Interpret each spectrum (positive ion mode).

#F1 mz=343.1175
253.0848 4 C16H13O3+ (C3H6O3 lost)
280.0729 3
281.0809 10 C17H13O4+ (C2H6O2 lost)
282.0883 41 C17H14O4+•
283.0927 8
285.0762 16 C16H13O5+ (C3H6O lost)
297.0758 6 C17H13O5+ (C2H6O lost)
299.0904 29 C17H15O5+ (C2H4O lost)
300.0954 5
309.0759 14 C18H13O5+ (CH6O lost)
310.0828 16 C18H14O5+•
311.0894 9 C18H15O5+ (CH4O lost)
313.0705 100 C17H13O6+ (C2H6 lost)
314.0748 17
327.0862 19 C18H15O6+ (CH4 lost)
328.0927 24 C18H16O6+•
329.0958 4
343.1175 74 C19H19O6+ (precursor)
Interpretation: Putatively Scutellarein tetramethyl ether (C19H18O6, [M+H]+): COc1ccc(-c2cc(=O)c3c(OC)c(OC)c(OC)cc3o2)cc1 Stereochemistry is not determined. It comes off at 5.8 min.

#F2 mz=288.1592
86.0960 1
112.0753 2
117.0694 1 C9H9+
131.0491 2 C9H7O+
135.0435 100 C8H7O2+ methylenedioxybenzyl or methoxybenzoyl
136.0470 8
138.0906 28 C8H12NO+ (*C=CC(=O)N1CCCCC1)
139.0935 2
140.1067 1 C8H14NO+ (*C=CC(=O)N1CCCCC1)
145.0631 1
152.1065 2 C9H14NO+ (*CC=CC(=O)N1CCCCC1)
153.1146 3
161.0593 2 C10H9O2+
201.0527 1
288.1595 30 C17H22NO3+ (precursor)
Interpretation: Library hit: Piperanine; C17H21NO3; [M+H]+; O=C(C=CCCc1ccc2c(c1)OCO2)N1CCCCC1. It comes off at 6.0 min.

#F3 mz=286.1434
112.0754 2 C6H10NO+ (*C(=O)N1CCCCC1)
115.0538 17 C9H7+
116.0569 1
135.0435 32 C8H7O2+
136.0470 2
143.0485 23 C10H7O+
144.0521 2
150.0909 1 C9H12NO+
151.0984 4
159.0436 6 C10H7O2+
171.0437 20 C11H7O2+
172.0472 2
173.0590 8 C11H9O2+ (*C=CC=Cc1ccc2c(c1)OCO2)
201.0541 100 C12H9O3+ (*C(=O)C=CC=Cc1ccc2c(c1)OCO2)
202.0576 11
203.0600 1
286.1433 16 C17H20NO3+ (precursor)
Interpretation: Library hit: Piperine; C17H19NO3; [M+H]+; c1(C=CC=CC(=O)N2CCCCC2)ccc2c(c1)OCO2. No standard was run, so an isomer is possible. Belongs to Alkaloids and derivatives. It comes off at 6.0 min.

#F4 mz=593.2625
308.1254 100 C17H19NNaO3+
309.1284 20
310.1331 3
326.1358 16 C17H21NNaO4+
327.1396 2
Interpretation: Ion formula C34H38N2NaO6+; adduct and structure open. (p = 0.96). It comes off at 6.0 min.

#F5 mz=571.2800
135.0436 2
201.0542 19 C12H9O3+
202.0578 2
286.1433 100 C17H20NO3+
287.1466 20
288.1497 2
Interpretation: Ion formula C34H39N2O6+; adduct and structure open. (p = 1.00). It comes off at 6.0 min.

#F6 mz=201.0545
115.0542 100 C9H7+ (C3H2O3 lost)
116.0573 7
143.0492 38 C10H7O+ (C2H2O2 lost)
144.0494 4
159.0424 8
171.0459 13
201.0529 23 C12H9O3+ (precursor)
Interpretation: Ion formula C12H9O3+; adduct and structure open. Class: Benzodioxoles. (p = 1.00). It comes off at 6.1 min.
Ranked candidates: 30% Piperic Acid, O=C(O)C=CC=Cc1ccc2c(c1)OCO2 as [M+H-H2O]+ | 3% 4-(1,3-benzodioxol-5-ylmethylidene)cyclobut-2-en-1-one, O=C1C=CC1=Cc1ccc2c(c1)OCO2 as [M+H]+ | 67% something else

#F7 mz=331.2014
112.0764 4
115.0540 6 C9H7+
135.0421 17
136.0472 2
143.0484 8 C10H7O+
149.0538 3
151.0982 3
159.0402 3
171.0408 5
173.0584 9 C11H9O2+
201.0545 100 C12H9O3+
202.0554 8
286.1429 70 C17H20NO3+ (C2H7N lost)
287.1465 11
288.1620 2
Interpretation: Ion C19H27N2O3+, likely [M+H]+ of C19H26N2O3; structure open. Class: Benzodioxoles. (p = 0.99). It comes off at 6.1 min.

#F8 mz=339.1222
131.0482 5 C9H7O+
153.0181 100 C7H5O4+
159.0435 10 C10H7O2+
173.0572 8
179.0334 5 C9H7O4+
197.0590 7 C13H9O2+
201.0518 8
213.0959 7
267.0659 24 C16H11O4+ (C4H8O lost)
268.0646 6
283.0624 11
310.0500 5
310.0802 5
339.1202 6 C20H19O5+ (precursor)
Interpretation: Ion formula C20H19O5+; adduct and structure open. (p = 0.98). It comes off at 6.2 min.
Ranked candidates for C20H18O5 [M+H]+: 13% Abyssinoflavone v, CC1(C)C=Cc2cc(C3CC(=O)c4c(O)cc(O)cc4O3)ccc2O1 | 87% something else

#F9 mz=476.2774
81.0701 3
93.0714 6
95.0864 3
109.1006 4 C8H13+
121.1012 6 C9H13+
133.1009 4 C10H13+
135.1167 5 C10H15+
145.1019 3
147.1180 3
161.1330 4
184.0723 12 C5H15NO4P+
216.0636 4 C5H15NO6P+
261.2211 3
304.2628 26 C20H34NO+
305.2636 4
335.2579 100 C21H35O3+
336.2611 23
337.2599 3
Interpretation: Ion formula C23H43NO7P+; adduct and structure open. Class: Glycerophospholipids. (p = 1.00). It comes off at 6.5 min.

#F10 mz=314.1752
103.0543 21 C8H7+
112.0751 4
131.0488 100 C9H7O+
132.0521 9
135.0441 6 C8H7O2+
138.0909 18 C8H12NO+
141.0695 19 C11H9+
142.0717 2
153.1143 3
161.0597 25 C10H9O2+
162.0628 3
169.0643 24 C12H9O+
170.0673 4
197.0594 7 C13H9O2+
199.0748 7 C13H11O2+
201.0909 2
227.0697 14 C14H11O3+ (C5H13N lost)
314.1740 10 C19H24NO3+ (precursor)
Interpretation: Ion formula C19H24NO3+; adduct and structure open. (p = 1.00). It comes off at 6.5 min.

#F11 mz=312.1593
103.0539 7 C8H7+
112.0750 8 C6H10NO+
131.0486 29 C9H7O+
135.0445 3
138.0913 8 C8H12NO+
141.0692 83 C11H9+
142.0732 8
159.0424 3
161.0580 8
164.1080 4
169.0643 100 C12H9O+
170.0678 12
197.0593 28 C13H9O2+
198.0622 3
199.0748 23 C13H11O2+
227.0699 52 C14H11O3+ (C5H11N lost)
228.0744 6
312.1620 3 C19H22NO3+ (precursor)
Interpretation: Ion formula C19H22NO3+; adduct and structure open. Class: Benzodioxoles. (p = 1.00). It comes off at 6.6 min.

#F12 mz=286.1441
115.0542 29 C9H7+
135.0436 49 C8H7O2+
136.0508 5
138.0918 7
143.0497 34 C10H7O+
151.1021 5
159.0456 6
171.0419 14
172.0469 6
173.0593 14 C11H9O2+ (*C=CC=Cc1ccc2c(c1)OCO2)
201.0544 100 C12H9O3+ (*C(=O)C=CC=Cc1ccc2c(c1)OCO2)
202.0373 6
202.0571 9
Interpretation: [M+H]+, C17H19NO3, O=C(C=CC=Cc1ccc2c(c1)OCO2)N1CCCCC1, Piperine [level 2]. Belongs to Alkaloids and derivatives. It comes off at 6.6 min.

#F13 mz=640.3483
152.0701 30 C8H10NO2+
170.0828 11
188.0905 54 C8H14NO4+
206.1028 16 C8H16NO5+
220.0376 12
227.0705 15 C14H11O3+
294.0796 13
312.1573 26
313.1627 10
326.1743 36 C20H24NO3+
327.1809 11 C17H27O6+
334.1413 28
337.2722 100 C21H37O3+
338.2745 17
538.2905 18 C28H45NO7P+
556.3021 54 C28H47NO8P+ (CH8O4 lost)
557.3022 16
604.3234 14 C29H51NO10P+ (2 H2O lost)
Interpretation: Ion C29H55NO12P+, likely [M+H]+ of C29H54NO12P; structure open. Class: Glycerophospholipids. (p = 0.97). It comes off at 6.6 min.
Ranked candidates for C29H54NO12P [M+H]+: 30% CCCCCC=CCC=CCCCCCCCC(=O)OCC(O)COP(=O)(O)OCCNCC1(O)OCC(O)C(O)C1O | 23% CCCCCC=CCC=CCCCCCCCC(=O)OC(CO)COP(=O)(O)OCCNCC1(O)OCC(O)C(O)C1O | 14% Hexosyl LPE 18:2, CCCCCC=CCC=CCCCCCCCC(=O)OC(CO)COP(=O)(O)OCCNC1OC(CO)C(O)C(O)C1O | 33% something else

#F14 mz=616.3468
122.0596 10 C7H8NO+
140.0694 8 C7H10NO2+
152.0716 20
170.0815 8 C8H12NO3+
188.0912 52 C8H14NO4+
206.1013 9 C8H16NO5+
220.0363 8 C7H11NO5P+
294.0734 7 C10H17NO7P+
313.2744 100 C19H37O3+
314.2784 25
477.9882 6
514.2948 14
532.3030 38 C26H47NO8P+ (CH8O4 lost)
533.3060 13
540.0065 15
558.0207 5
562.3169 8
580.3267 7
Interpretation: Ion C27H55NO12P+, likely [M+H]+ of C27H54NO12P; structure open. Class: Glycerophospholipids. (p = 0.91). It comes off at 6.8 min.
Ranked candidates for C27H54NO12P [M+H]+: 41% CCCCCCCCCCCCCCCC(=O)OCC(O)COP(=O)(O)OCCNCC1(O)OCC(O)C(O)C1O | 13% CCCCCCCCCCCCCCCC(=O)OC(CO)COP(=O)(O)OCCNCC1(O)OCC(O)C(O)C1O | 46% something else

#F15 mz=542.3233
86.0952 3
104.1071 19 C5H14NO+
105.1072 2
146.9814 16 C2H5NaO4P+
164.9920 1
337.2694 13 C19H38NaO3+
338.2786 3
439.2234 1
483.1530 2
483.2490 100 C23H41NaO7P+ (C3H9N lost)
484.2531 32
485.2540 6
502.3332 3
542.3225 23 C26H50NNaO7P+ (precursor)
Interpretation: Ion C26H50NNaO7P+, likely [M+Na]+ of C26H50NO7P; structure open. Class: Glycerophospholipids. (p = 0.99). It comes off at 6.8 min.

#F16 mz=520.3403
86.0965 4
104.1069 21 C5H14NO+
105.1112 1
124.9996 6 C2H6O4P+
184.0731 100 C5H15NO4P+
185.0762 6
186.0777 1
258.1100 3
337.2724 3
502.3296 4
503.3337 1
520.3404 19 C26H51NO7P+ (precursor)
Interpretation: lysophosphatidylcholine; LPC 18:2; C26H50NO7P; [M+H]+. Double-bond position and branching are not determined. It comes off at 6.8 min.

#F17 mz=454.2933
85.1022 1
95.0856 2
98.9843 2
109.1014 1
123.1157 1
124.0167 1
142.0265 1
155.0102 3
173.0211 1
216.0630 1
239.2380 3
257.2460 1
282.2793 15 C18H36NO+
283.2826 3
313.2737 100 C19H37O3+
314.2780 20
315.2819 3
393.2433 1
Interpretation: Level 3: LPE 16:0 | C21H44NO7P | [M+H]+. Branching and the place of the chain on the backbone are not determined. It comes off at 7.0 min.

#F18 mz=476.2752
120.9653 3
145.9972 4 C2H6NNaO3P+
164.0082 3 C2H8NNaO4P+
176.9935 3
195.0042 15
313.2733 43 C19H37O3+
314.2802 7
315.2825 2
337.2699 2
353.2639 8 C19H38NaO4+
415.2228 14 C19H37NaO6P+ (C2H7NO lost)
416.2246 2
433.1247 2
433.2329 100 C19H39NaO7P+ (C2H5N lost)
434.2375 27
435.2351 4
449.2064 3
476.2762 9 C21H44NNaO7P+ (precursor)
Interpretation: LPE 16:0, C21H44NO7P, [M+Na]+ (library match). Branching and the place of the chain on the backbone are not determined. It comes off at 7.0 min.

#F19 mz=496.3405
86.0966 3
104.1069 20 C5H14NO+
105.1100 1
124.9994 7 C2H6O4P+
184.0730 100 C5H15NO4P+
185.0760 6
258.1096 3
313.2735 5 C19H37O3+
314.2770 1
478.3289 4 C24H49NO6P+ (H2O lost)
479.3333 1
496.3399 21 C24H51NO7P+ (precursor)
Interpretation: LPC 16:0, C24H50NO7P, [M+H]+; lysophosphatidylcholine by its class-specific fragments. The spectrum gives chain length, not branching or attachment site. It comes off at 7.0 min.

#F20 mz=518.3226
86.0971 3 C5H12N+
104.1067 30 C5H14NO+
105.1121 2
146.9814 15 C2H5NaO4P+
176.9920 1 C3H7NaO5P+
184.0709 4
216.9780 1
313.2731 18 C19H37O3+
314.2802 4
415.2222 2 C19H37NaO6P+
459.2480 100 C21H41NaO7P+ (C3H9N lost)
460.2529 26
461.2549 4
478.3262 3
486.2763 1
518.3242 16
Interpretation: Tentative: LPC 16:0 (C24H50NO7P, [M+Na]+). It comes off at 7.0 min.

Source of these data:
Source given for the study: food metagenome
Acquired on: maXis
Preparation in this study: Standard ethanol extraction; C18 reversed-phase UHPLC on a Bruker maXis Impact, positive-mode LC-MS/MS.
Run details: extract: ethanol; method: C18 RP-UHPLC, positive mode, maXis Impact; material: homemade fig jam
Project: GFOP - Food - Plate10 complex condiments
